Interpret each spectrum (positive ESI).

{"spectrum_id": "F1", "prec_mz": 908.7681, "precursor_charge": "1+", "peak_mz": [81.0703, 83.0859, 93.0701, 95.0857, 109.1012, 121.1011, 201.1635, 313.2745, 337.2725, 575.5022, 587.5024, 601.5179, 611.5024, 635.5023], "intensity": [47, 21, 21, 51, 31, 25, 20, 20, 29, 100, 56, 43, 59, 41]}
Lipid: TG 55:7 (C58H98O6, [M+NH4]+). Observed at 16.0 min. Collision energy 25.
Peak assignments: 635.5023 C42H67O4+; 611.5024 C40H67O4+; 601.5179 C39H69O4+; 587.5024 C38H67O4+; 575.5022 C37H67O4+; 313.2745 C19H37O3+; 201.1635 C15H21+; 121.1011 C9H13+; 109.1012 C8H13+; 95.0857 C7H11+; 93.0701 C7H9+; 83.0859 C6H11+; 81.0703 C6H9+

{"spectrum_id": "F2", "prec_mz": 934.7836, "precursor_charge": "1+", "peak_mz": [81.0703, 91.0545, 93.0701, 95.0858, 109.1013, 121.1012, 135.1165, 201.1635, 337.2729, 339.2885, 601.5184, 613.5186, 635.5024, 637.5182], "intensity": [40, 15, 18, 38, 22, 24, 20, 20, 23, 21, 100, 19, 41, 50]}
triacylglycerol; TG 57:8; C60H100O6; [M+NH4]+. Sum composition; the individual chains are not resolved. Observed at 16.0 min. Collision energy 25.
Peak assignments: 637.5182 C42H69O4+; 635.5024 C42H67O4+; 613.5186 C40H69O4+; 601.5184 C39H69O4+; 339.2885 C21H39O3+; 337.2729 C21H37O3+; 201.1635 C15H21+; 135.1165 C10H15+; 121.1012 C9H13+; 109.1013 C8H13+; 95.0858 C7H11+; 93.0701 C7H9+; 91.0545 C7H7+; 81.0703 C6H9+

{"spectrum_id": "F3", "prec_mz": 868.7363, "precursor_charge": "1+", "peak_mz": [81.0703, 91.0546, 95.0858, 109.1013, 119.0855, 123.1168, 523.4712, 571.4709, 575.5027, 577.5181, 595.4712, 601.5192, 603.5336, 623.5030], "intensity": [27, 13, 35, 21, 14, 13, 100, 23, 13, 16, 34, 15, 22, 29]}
Lipid: TG 52:6 (C55H94O6, [M+NH4]+). Sum composition; the individual chains are not resolved. Observed at 16.0 min. Collision energy 25.
Peak assignments: 623.5030 C41H67O4+; 603.5336 C39H71O4+; 601.5192 C39H69O4+; 595.4712 C39H63O4+; 577.5181 C37H69O4+; 575.5027 C37H67O4+; 571.4709 C37H63O4+; 523.4712 C33H63O4+; 123.1168 C9H15+; 119.0855 C9H11+; 109.1013 C8H13+; 95.0858 C7H11+; 91.0546 C7H7+; 81.0703 C6H9+

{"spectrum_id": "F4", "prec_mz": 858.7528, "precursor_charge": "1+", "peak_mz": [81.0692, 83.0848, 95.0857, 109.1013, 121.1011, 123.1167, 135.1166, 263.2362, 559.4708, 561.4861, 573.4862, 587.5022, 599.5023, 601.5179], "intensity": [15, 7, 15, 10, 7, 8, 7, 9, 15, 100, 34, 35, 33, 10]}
triacylglycerol; TG 51:4; C54H96O6; [M+NH4]+. Observed at 16.0 min. Collision energy 25.
Peak assignments: 601.5179 C39H69O4+; 599.5023 C39H67O4+; 587.5022 C38H67O4+; 573.4862 C37H65O4+; 561.4861 C36H65O4+; 559.4708 C36H63O4+; 263.2362 C18H31O+; 135.1166 C10H15+; 123.1167 C9H15+; 121.1011 C9H13+; 109.1013 C8H13+; 95.0857 C7H11+; 83.0848 C6H11+; 81.0692 C6H9+

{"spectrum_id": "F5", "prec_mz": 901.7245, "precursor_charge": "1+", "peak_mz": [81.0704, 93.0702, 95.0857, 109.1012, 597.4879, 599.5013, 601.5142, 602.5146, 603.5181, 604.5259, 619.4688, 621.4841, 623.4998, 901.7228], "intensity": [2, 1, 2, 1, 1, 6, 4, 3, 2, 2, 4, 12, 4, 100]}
Ion C57H98NaO6+, likely [M+Na]+ of C57H98O6; structure open. Class: Glycerolipids. Confidence 0.95. Observed at 16.0 min. Collision energy 25.
Peak assignments: 901.7228 C57H98NaO6+ (precursor); 623.4998 C39H68NaO4+; 621.4841 C39H66NaO4+; 619.4688 C39H64NaO4+; 599.5013 C37H68NaO4+; 109.1012 C8H13+; 95.0857 C7H11+; 93.0702 C7H9+; 81.0704 C6H9+

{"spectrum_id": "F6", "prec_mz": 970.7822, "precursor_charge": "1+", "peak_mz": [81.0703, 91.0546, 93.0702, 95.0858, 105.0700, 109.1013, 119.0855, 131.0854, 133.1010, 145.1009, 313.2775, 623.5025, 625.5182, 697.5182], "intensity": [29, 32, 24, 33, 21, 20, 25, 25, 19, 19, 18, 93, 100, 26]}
Level 3: TG 60:11 | C63H100O6 | [M+NH4]+. Sum composition; the individual chains are not resolved. Observed at 16.0 min. Collision energy 25.
Peak assignments: 697.5182 C47H69O4+; 625.5182 C41H69O4+; 623.5025 C41H67O4+; 313.2775 C22H35N+•; 145.1009 C11H13+; 133.1010 C10H13+; 131.0854 C10H11+; 119.0855 C9H11+; 109.1013 C8H13+; 105.0700 C8H9+; 95.0858 C7H11+; 93.0702 C7H9+; 91.0546 C7H7+; 81.0703 C6H9+

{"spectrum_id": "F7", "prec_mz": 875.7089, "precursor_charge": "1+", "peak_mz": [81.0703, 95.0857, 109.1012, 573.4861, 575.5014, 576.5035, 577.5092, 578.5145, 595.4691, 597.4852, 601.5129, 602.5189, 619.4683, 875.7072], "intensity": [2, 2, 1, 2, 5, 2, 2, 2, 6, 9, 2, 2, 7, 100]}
Ion C55H96NaO6+, likely [M+Na]+ of C55H96O6; structure open. Class: Glycerolipids. Confidence 0.91. Observed at 16.0 min. Collision energy 25.
Peak assignments: 875.7072 C55H96NaO6+ (precursor); 619.4683 C39H64NaO4+; 597.4852 C37H66NaO4+; 595.4691 C37H64NaO4+; 575.5014 C35H68NaO4+; 109.1012 C8H13+; 95.0857 C7H11+; 81.0703 C6H9+

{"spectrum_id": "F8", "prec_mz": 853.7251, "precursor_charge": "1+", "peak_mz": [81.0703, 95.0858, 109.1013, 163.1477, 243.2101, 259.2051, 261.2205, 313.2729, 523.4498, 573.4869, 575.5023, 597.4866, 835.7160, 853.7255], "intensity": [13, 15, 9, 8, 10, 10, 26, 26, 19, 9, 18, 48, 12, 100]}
Composition C55H97O6+; not identified further. Confidence 0.95. Observed at 16.0 min. Collision energy 25.
Peak assignments: 853.7255 C55H97O6+ (precursor); 835.7160 C55H95O5+ (H2O lost); 597.4866 C39H65O4+; 575.5023 C37H67O4+; 573.4869 C37H65O4+; 523.4498 C36H59O2+; 313.2729 C19H37O3+; 261.2205 C18H29O+; 259.2051 C18H27O+; 243.2101 C18H27+; 163.1477 C12H19+; 109.1013 C8H13+; 95.0858 C7H11+; 81.0703 C6H9+

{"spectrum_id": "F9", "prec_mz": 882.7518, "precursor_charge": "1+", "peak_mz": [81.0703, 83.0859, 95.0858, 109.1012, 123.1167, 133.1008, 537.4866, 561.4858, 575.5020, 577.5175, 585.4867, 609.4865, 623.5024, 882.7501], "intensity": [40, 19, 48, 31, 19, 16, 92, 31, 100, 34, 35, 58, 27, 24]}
triacylglycerol; TG 53:6; C56H96O6; [M+NH4]+. Only the total of carbons and double bonds is known. Observed at 16.0 min. Collision energy 25.
Peak assignments: 882.7501 C56H100NO6+ (precursor); 623.5024 C41H67O4+; 609.4865 C40H65O4+; 585.4867 C38H65O4+; 577.5175 C37H69O4+; 575.5020 C37H67O4+; 537.4866 C34H65O4+; 133.1008 C10H13+; 123.1167 C9H15+; 109.1012 C8H13+; 95.0858 C7H11+; 83.0859 C6H11+; 81.0703 C6H9+

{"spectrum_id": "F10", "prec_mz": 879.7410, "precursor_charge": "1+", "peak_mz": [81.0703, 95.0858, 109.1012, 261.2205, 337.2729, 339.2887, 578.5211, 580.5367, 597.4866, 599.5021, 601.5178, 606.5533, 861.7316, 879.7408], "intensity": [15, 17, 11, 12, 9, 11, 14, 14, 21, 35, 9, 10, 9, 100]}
Ion C57H99O6+, likely [M+H]+ of C57H98O6; structure open. Class: Glycerolipids. Confidence 0.96. Observed at 16.0 min. Collision energy 25.
Peak assignments: 879.7408 C57H99O6+ (precursor); 861.7316 C57H97O5+ (H2O lost); 601.5178 C39H69O4+; 599.5021 C39H67O4+; 597.4866 C39H65O4+; 339.2887 C21H39O3+; 337.2729 C21H37O3+; 261.2205 C18H29O+; 109.1012 C8H13+; 95.0858 C7H11+; 81.0703 C6H9+

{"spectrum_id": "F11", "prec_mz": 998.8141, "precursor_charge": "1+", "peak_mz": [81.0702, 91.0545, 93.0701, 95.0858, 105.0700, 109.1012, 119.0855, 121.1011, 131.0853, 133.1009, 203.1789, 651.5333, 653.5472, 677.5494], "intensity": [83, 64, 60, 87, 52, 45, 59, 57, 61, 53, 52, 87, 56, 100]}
[M+NH4]+ of TG 62:11, C65H104O6 (rule-based lipid annotation). Observed at 16.0 min. Collision energy 25.
Peak assignments: 677.5494 C45H73O4+; 651.5333 C43H71O4+; 203.1789 C15H23+; 133.1009 C10H13+; 131.0853 C10H11+; 121.1011 C9H13+; 119.0855 C9H11+; 109.1012 C8H13+; 105.0700 C8H9+; 95.0858 C7H11+; 93.0701 C7H9+; 91.0545 C7H7+; 81.0702 C6H9+

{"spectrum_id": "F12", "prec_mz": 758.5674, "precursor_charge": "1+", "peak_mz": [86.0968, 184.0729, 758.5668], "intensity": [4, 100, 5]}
[M+H]+ of PC 34:2, C42H80NO8P. Confidence 0.99. Observed at 16.0 min. Collision energy 25.
Peak assignments: 758.5668 C42H81NO8P+ (precursor); 184.0729 C5H15NO4P+

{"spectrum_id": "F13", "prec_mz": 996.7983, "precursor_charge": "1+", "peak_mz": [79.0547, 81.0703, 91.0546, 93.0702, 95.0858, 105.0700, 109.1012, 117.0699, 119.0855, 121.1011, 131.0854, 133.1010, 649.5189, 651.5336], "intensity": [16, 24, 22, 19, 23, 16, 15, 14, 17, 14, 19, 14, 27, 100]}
Ion C65H106NO6+, likely [M+NH4]+ of C65H102O6; structure open. Class: Glycerolipids. Confidence 0.98. Observed at 16.1 min. Collision energy 25.
Peak assignments: 651.5336 C43H71O4+; 649.5189 C43H69O4+; 133.1010 C10H13+; 131.0854 C10H11+; 121.1011 C9H13+; 119.0855 C9H11+; 117.0699 C9H9+; 109.1012 C8H13+; 105.0700 C8H9+; 95.0858 C7H11+; 93.0702 C7H9+; 91.0546 C7H7+; 81.0703 C6H9+; 79.0547 C6H7+

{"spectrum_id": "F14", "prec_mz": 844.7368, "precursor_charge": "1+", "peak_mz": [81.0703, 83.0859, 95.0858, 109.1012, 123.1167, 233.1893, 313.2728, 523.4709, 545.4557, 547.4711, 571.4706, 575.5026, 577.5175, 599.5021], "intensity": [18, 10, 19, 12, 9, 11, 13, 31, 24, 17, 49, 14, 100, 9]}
triacylglycerol; TG 50:4; C53H94O6; [M+NH4]+. Observed at 16.1 min. Collision energy 25.
Peak assignments: 599.5021 C39H67O4+; 577.5175 C37H69O4+; 575.5026 C37H67O4+; 571.4706 C37H63O4+; 547.4711 C35H63O4+; 545.4557 C35H61O4+; 523.4709 C33H63O4+; 313.2728 C19H37O3+; 233.1893 C16H25O+; 123.1167 C9H15+; 109.1012 C8H13+; 95.0858 C7H11+; 83.0859 C6H11+; 81.0703 C6H9+

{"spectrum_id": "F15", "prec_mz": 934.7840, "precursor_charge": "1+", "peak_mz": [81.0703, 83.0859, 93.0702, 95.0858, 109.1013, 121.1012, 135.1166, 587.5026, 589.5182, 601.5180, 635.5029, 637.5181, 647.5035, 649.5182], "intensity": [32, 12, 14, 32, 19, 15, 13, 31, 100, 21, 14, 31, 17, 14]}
Level 3: TG 57:8 | C60H100O6 | [M+NH4]+. Observed at 16.1 min. Collision energy 25.
Peak assignments: 649.5182 C43H69O4+; 647.5035 C43H67O4+; 637.5181 C42H69O4+; 635.5029 C42H67O4+; 601.5180 C39H69O4+; 589.5182 C38H69O4+; 587.5026 C38H67O4+; 135.1166 C10H15+; 121.1012 C9H13+; 109.1013 C8H13+; 95.0858 C7H11+; 93.0702 C7H9+; 83.0859 C6H11+; 81.0703 C6H9+

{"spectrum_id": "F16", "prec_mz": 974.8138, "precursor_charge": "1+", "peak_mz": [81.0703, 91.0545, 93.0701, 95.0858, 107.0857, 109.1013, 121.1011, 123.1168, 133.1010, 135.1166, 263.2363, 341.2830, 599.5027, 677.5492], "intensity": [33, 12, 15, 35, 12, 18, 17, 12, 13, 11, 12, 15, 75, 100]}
Level 3: TG 60:9 | C63H104O6 | [M+NH4]+. Observed at 16.1 min. Collision energy 25.
Peak assignments: 677.5492 C45H73O4+; 599.5027 C39H67O4+; 341.2830 C24H37O+; 263.2363 C18H31O+; 135.1166 C10H15+; 133.1010 C10H13+; 123.1168 C9H15+; 121.1011 C9H13+; 109.1013 C8H13+; 107.0857 C8H11+; 95.0858 C7H11+; 93.0701 C7H9+; 91.0545 C7H7+; 81.0703 C6H9+

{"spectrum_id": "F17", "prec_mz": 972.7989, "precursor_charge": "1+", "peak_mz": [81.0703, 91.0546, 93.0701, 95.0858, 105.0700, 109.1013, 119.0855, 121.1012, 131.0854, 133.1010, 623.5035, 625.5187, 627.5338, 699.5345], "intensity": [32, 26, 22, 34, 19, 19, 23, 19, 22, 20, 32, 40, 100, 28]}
Ion C63H106NO6+, likely [M+NH4]+ of C63H102O6; structure open. Class: Glycerolipids. Confidence 1.00. Observed at 16.1 min. Collision energy 25.
Peak assignments: 699.5345 C47H71O4+; 627.5338 C41H71O4+; 625.5187 C41H69O4+; 623.5035 C41H67O4+; 133.1010 C10H13+; 131.0854 C10H11+; 121.1012 C9H13+; 119.0855 C9H11+; 109.1013 C8H13+; 105.0700 C8H9+; 95.0858 C7H11+; 93.0701 C7H9+; 91.0546 C7H7+; 81.0703 C6H9+

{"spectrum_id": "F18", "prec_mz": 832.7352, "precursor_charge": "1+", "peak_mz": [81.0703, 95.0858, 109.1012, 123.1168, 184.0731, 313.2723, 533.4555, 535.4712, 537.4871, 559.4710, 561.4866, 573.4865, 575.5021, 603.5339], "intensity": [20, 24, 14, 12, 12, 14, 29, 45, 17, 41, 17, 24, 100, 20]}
[M+NH4]+ of TG 49:3, C52H94O6 (rule-based lipid annotation). Observed at 16.1 min. Collision energy 25.
Peak assignments: 603.5339 C39H71O4+; 575.5021 C37H67O4+; 573.4865 C37H65O4+; 561.4866 C36H65O4+; 559.4710 C36H63O4+; 537.4871 C34H65O4+; 535.4712 C34H63O4+; 533.4555 C34H61O4+; 123.1168 C9H15+; 109.1012 C8H13+; 95.0858 C7H11+; 81.0703 C6H9+

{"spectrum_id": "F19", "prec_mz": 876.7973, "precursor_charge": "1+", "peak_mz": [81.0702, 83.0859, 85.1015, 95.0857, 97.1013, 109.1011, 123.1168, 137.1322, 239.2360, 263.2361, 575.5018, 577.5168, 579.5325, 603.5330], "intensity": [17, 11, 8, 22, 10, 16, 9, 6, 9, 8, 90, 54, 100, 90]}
Lipid: TG 52:2 (C55H102O6, [M+NH4]+). Observed at 16.1 min. Collision energy 25.
Peak assignments: 603.5330 C39H71O4+; 575.5018 C37H67O4+; 137.1322 C10H17+; 123.1168 C9H15+; 109.1011 C8H13+; 97.1013 C7H13+; 95.0857 C7H11+; 85.1015 C6H13+; 83.0859 C6H11+; 81.0702 C6H9+

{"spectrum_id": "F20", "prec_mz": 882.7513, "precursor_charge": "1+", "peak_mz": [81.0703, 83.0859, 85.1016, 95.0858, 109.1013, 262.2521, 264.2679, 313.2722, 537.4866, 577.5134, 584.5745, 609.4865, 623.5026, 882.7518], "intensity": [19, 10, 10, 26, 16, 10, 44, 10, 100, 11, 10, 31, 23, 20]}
Composition C56H100NO6+; not identified further. Class: Glycerolipids. Confidence 0.99. Observed at 16.1 min. Collision energy 25.
Peak assignments: 882.7518 C56H100NO6+ (precursor); 623.5026 C41H67O4+; 609.4865 C40H65O4+; 537.4866 C34H65O4+; 264.2679 C18H34N+; 262.2521 C18H32N+; 109.1013 C8H13+; 95.0858 C7H11+; 85.1016 C6H13+; 83.0859 C6H11+; 81.0703 C6H9+

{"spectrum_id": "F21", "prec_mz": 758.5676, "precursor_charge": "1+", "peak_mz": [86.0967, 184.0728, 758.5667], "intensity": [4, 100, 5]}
[M+H]+ of PC 34:2, C42H80NO8P. Confidence 0.99. Observed at 16.2 min. Collision energy 25.
Peak assignments: 758.5667 C42H81NO8P+ (precursor); 184.0728 C5H15NO4P+

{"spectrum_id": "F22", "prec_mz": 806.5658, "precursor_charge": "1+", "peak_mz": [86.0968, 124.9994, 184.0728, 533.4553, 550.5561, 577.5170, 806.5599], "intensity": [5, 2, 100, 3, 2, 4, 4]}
phosphatidylcholine; PC 38:6; C46H80NO8P; [M+H]+. Sum composition; the individual chains are not resolved. Observed at 16.2 min. Collision energy 25.
Peak assignments: 184.0728 C5H15NO4P+; 86.0968 C5H12N+

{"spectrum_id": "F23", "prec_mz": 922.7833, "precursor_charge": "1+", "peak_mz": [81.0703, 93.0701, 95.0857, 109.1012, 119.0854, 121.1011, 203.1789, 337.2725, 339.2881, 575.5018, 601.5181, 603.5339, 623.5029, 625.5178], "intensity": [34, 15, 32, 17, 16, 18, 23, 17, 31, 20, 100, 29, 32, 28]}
triacylglycerol; TG 56:7; C59H100O6; [M+NH4]+. Sum composition; the individual chains are not resolved. Observed at 16.2 min. Collision energy 25.
Peak assignments: 625.5178 C41H69O4+; 623.5029 C41H67O4+; 603.5339 C39H71O4+; 601.5181 C39H69O4+; 575.5018 C37H67O4+; 203.1789 C15H23+; 121.1011 C9H13+; 119.0854 C9H11+; 109.1012 C8H13+; 95.0857 C7H11+; 93.0701 C7H9+; 81.0703 C6H9+

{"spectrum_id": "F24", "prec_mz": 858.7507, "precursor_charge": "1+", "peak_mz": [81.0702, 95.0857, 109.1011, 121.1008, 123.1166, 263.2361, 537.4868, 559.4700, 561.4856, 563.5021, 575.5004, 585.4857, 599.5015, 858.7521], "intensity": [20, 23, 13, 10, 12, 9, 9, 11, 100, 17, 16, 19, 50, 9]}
[M+NH4]+ of TG 51:4, C54H96O6 (rule-based lipid annotation). Sum composition; the individual chains are not resolved. Observed at 16.2 min. Collision energy 25.
Peak assignments: 858.7521 C54H100NO6+ (precursor); 599.5015 C39H67O4+; 563.5021 C36H67O4+; 537.4868 C34H65O4+; 263.2361 C18H31O+; 123.1166 C9H15+; 121.1008 C9H13+; 109.1011 C8H13+; 95.0857 C7H11+; 81.0702 C6H9+

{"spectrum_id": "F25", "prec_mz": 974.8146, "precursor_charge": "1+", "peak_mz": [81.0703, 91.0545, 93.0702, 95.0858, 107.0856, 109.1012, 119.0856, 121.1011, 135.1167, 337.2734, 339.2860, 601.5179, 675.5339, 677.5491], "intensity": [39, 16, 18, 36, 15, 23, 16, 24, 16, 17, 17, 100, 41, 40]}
triacylglycerol; TG 60:9; C63H104O6; [M+NH4]+. Observed at 16.2 min. Collision energy 25.
Peak assignments: 677.5491 C45H73O4+; 675.5339 C45H71O4+; 601.5179 C39H69O4+; 337.2734 C21H37O3+; 135.1167 C10H15+; 121.1011 C9H13+; 119.0856 C9H11+; 109.1012 C8H13+; 107.0856 C8H11+; 95.0858 C7H11+; 93.0702 C7H9+; 91.0545 C7H7+; 81.0703 C6H9+

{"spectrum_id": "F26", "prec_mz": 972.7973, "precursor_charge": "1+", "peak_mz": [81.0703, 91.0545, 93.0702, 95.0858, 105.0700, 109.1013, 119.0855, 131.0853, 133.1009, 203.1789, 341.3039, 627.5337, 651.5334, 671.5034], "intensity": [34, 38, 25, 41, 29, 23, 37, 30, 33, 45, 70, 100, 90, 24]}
Ion C63H106NO6+, likely [M+NH4]+ of C63H102O6; structure open. Class: Glycerolipids. Confidence 0.99. Observed at 16.2 min. Collision energy 25.
Peak assignments: 671.5034 C45H67O4+; 651.5334 C43H71O4+; 627.5337 C41H71O4+; 203.1789 C15H23+; 133.1009 C10H13+; 131.0853 C10H11+; 119.0855 C9H11+; 109.1013 C8H13+; 105.0700 C8H9+; 95.0858 C7H11+; 93.0702 C7H9+; 91.0545 C7H7+; 81.0703 C6H9+

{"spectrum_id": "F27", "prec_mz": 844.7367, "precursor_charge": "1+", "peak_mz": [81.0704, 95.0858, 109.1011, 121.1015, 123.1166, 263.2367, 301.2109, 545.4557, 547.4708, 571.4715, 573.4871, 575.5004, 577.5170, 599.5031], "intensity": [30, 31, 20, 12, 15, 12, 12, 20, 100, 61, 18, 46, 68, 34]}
Lipid: TG 50:4 (C53H94O6, [M+NH4]+). Observed at 16.2 min. Collision energy 25.
Peak assignments: 599.5031 C39H67O4+; 573.4871 C37H65O4+; 571.4715 C37H63O4+; 547.4708 C35H63O4+; 545.4557 C35H61O4+; 263.2367 C18H31O+; 123.1166 C9H15+; 121.1015 C9H13+; 109.1011 C8H13+; 95.0858 C7H11+; 81.0704 C6H9+

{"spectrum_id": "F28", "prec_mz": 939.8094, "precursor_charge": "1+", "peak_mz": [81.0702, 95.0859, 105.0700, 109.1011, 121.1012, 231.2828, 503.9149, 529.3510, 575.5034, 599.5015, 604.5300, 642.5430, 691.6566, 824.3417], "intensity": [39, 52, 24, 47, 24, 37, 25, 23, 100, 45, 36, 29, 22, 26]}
Composition C59H107N2O6+; not identified further. Another ion of the same compound would help confirm this. Confidence 0.98. Observed at 16.3 min. Collision energy 25.
Peak assignments: 604.5300 C38H70NO4+; 575.5034 C37H67O4+; 529.3510 C32H49O6+; 121.1012 C9H13+; 109.1011 C8H13+; 105.0700 C8H9+; 95.0859 C7H11+; 81.0702 C6H9+

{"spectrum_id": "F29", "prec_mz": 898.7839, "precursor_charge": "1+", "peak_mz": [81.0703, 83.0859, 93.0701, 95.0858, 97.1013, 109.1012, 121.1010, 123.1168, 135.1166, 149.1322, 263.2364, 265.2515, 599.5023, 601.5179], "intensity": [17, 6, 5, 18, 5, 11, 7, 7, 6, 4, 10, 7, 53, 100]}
[M+NH4]+ of TG 54:5, C57H100O6 (rule-based lipid annotation). Observed at 16.3 min. Collision energy 25.
Peak assignments: 601.5179 C39H69O4+; 599.5023 C39H67O4+; 263.2364 C18H31O+; 149.1322 C11H17+; 135.1166 C10H15+; 123.1168 C9H15+; 121.1010 C9H13+; 109.1012 C8H13+; 97.1013 C7H13+; 95.0858 C7H11+; 93.0701 C7H9+; 83.0859 C6H11+; 81.0703 C6H9+

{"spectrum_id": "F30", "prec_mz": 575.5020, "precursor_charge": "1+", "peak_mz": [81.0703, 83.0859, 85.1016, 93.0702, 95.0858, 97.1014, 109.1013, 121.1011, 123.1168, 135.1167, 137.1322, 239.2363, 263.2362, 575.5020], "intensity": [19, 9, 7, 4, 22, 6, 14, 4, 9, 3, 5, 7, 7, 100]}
Composition C37H67O4+; not identified further. Class: Glycerolipids. Confidence 1.00. Observed at 16.3 min. Collision energy 25.
Peak assignments: 575.5020 C37H67O4+ (precursor); 263.2362 C18H31O+; 239.2363 C16H31O+; 137.1322 C10H17+; 135.1167 C10H15+; 123.1168 C9H15+; 121.1011 C9H13+; 109.1013 C8H13+; 97.1014 C7H13+; 95.0858 C7H11+; 93.0702 C7H9+; 85.1016 C6H13+; 83.0859 C6H11+; 81.0703 C6H9+

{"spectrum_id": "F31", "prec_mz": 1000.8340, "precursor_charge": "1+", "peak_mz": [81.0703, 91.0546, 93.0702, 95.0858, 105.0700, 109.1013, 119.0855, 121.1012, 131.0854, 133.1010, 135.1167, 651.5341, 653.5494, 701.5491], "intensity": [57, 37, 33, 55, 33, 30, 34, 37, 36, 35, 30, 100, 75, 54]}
triacylglycerol; TG 62:10; C65H106O6; [M+NH4]+. Observed at 16.3 min. Collision energy 25.
Peak assignments: 701.5491 C47H73O4+; 653.5494 C43H73O4+; 651.5341 C43H71O4+; 135.1167 C10H15+; 133.1010 C10H13+; 131.0854 C10H11+; 121.1012 C9H13+; 119.0855 C9H11+; 109.1013 C8H13+; 105.0700 C8H9+; 95.0858 C7H11+; 93.0702 C7H9+; 91.0546 C7H7+; 81.0703 C6H9+

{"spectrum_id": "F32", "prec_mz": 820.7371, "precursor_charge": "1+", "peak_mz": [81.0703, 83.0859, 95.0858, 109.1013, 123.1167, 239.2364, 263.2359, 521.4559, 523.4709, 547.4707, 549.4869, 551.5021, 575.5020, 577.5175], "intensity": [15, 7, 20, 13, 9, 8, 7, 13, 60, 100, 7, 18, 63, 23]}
triacylglycerol; TG 48:2; C51H94O6; [M+NH4]+. Only the total of carbons and double bonds is known. Observed at 16.3 min. Collision energy 25.
Peak assignments: 577.5175 C37H69O4+; 575.5020 C37H67O4+; 551.5021 C35H67O4+; 549.4869 C35H65O4+; 547.4707 C35H63O4+; 523.4709 C33H63O4+; 521.4559 C33H61O4+; 239.2364 C16H31O+; 123.1167 C9H15+; 109.1013 C8H13+; 95.0858 C7H11+; 83.0859 C6H11+; 81.0703 C6H9+

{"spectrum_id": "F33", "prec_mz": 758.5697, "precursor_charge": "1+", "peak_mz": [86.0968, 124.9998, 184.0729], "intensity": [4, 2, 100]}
[M+H]+ of PC 34:2, C42H80NO8P. Confidence 0.99. Observed at 16.3 min. Collision energy 25.
Peak assignments: 184.0729 C5H15NO4P+

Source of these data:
Organism: Mus musculus
Mass spectrometer: Thermo Q Exactive Plus Orbitrap
Method: positive mode, reversed phase C18
Treatment: 24 h fasting, no NAC
Genotype: wild type
Material: liver
Project: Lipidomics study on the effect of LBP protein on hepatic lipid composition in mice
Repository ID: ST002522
